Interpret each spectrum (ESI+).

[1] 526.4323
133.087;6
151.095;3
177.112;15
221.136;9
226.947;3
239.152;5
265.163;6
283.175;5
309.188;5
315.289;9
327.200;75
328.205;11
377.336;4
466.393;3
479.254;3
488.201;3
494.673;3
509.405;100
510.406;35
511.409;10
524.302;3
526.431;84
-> C27H60NO8+; most likely C27H56O8 as [M+NH4]+. No structure assigned. Class: Organooxygen compounds. Retention 7.0 min.
Annotated peaks: m/z 265.163 C12H25O6+ | m/z 283.175 C12H27O7+ | m/z 327.200 C14H31O8+ | m/z 509.405 C27H57O8+ | m/z 526.431 C27H60NO8+ precursor
Ranked candidates for C27H56O8 [M+NH4]+: CC(C)CCCCCCCCCCOCCOCCOCCOCCOCCOCCOCCO: 16% | CCCCCCCCCCCCCOCCOCCOCCOCCOCCOCCOCCO: 13% | something else: 71%

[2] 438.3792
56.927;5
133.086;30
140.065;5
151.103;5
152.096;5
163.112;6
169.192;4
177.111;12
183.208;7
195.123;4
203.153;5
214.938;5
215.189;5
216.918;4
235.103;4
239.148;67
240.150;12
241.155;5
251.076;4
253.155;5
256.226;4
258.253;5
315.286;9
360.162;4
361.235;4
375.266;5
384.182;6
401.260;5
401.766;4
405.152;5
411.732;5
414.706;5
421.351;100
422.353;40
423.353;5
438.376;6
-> C23H52NO6+; most likely C23H48O6 as [M+NH4]+. No structure assigned. Class: Organooxygen compounds. Retention 7.1 min.
Annotated peaks: m/z 163.112 C11H15O+ | m/z 195.123 C8H19O5+ | m/z 239.148 C10H23O6+ | m/z 421.351 C23H49O6+ | m/z 438.376 C23H52NO6+ precursor
Ranked candidates for C23H48O6 [M+NH4]+: 2-[2-[2-[2-(2-tridecoxyethoxy)ethoxy]ethoxy]ethoxy]ethanol, CCCCCCCCCCCCCOCCOCCOCCOCCOCCO: 37% | CCCCCCCCCCC(C)COCCOCCOCCOCCOCCO (in silico): 3% | something else: 60%

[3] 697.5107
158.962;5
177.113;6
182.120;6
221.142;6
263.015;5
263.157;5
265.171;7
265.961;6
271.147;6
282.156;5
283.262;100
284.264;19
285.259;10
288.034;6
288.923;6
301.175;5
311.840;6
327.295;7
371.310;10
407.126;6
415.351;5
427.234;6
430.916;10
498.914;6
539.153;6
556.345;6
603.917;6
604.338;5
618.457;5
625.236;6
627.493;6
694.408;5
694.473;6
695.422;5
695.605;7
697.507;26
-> The ion is C36H73O12+. Another ion of the same compound would help confirm this. Retention 8.3 min.
Annotated peaks: m/z 177.113 C8H17O4+ | m/z 271.147 C21H19+ | m/z 283.262 C18H35O2+ | m/z 285.259 C21H33+ | m/z 697.507 C36H73O12+ precursor

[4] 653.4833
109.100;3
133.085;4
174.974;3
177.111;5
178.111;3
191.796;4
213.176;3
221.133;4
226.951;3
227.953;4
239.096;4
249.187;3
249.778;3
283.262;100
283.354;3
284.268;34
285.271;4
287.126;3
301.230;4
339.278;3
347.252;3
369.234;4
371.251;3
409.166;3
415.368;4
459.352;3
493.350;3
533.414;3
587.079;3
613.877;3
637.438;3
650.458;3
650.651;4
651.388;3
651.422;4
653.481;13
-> The ion is C34H69O11+. Another ion of the same compound would help confirm this. Retention 8.4 min.
Annotated peaks: m/z 133.085 C6H13O3+ | m/z 177.111 C8H17O4+ | m/z 221.133 C17H17+ | m/z 283.262 C18H35O2+ | m/z 653.481 C34H69O11+ precursor

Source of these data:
Organism: Cyanobacteria
Mass spectrometer: maXis
Preparation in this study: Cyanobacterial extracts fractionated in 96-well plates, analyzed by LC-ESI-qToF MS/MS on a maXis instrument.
Method: LC-ESI-qToF MS/MS, maXis
Project: Cyanobacteria
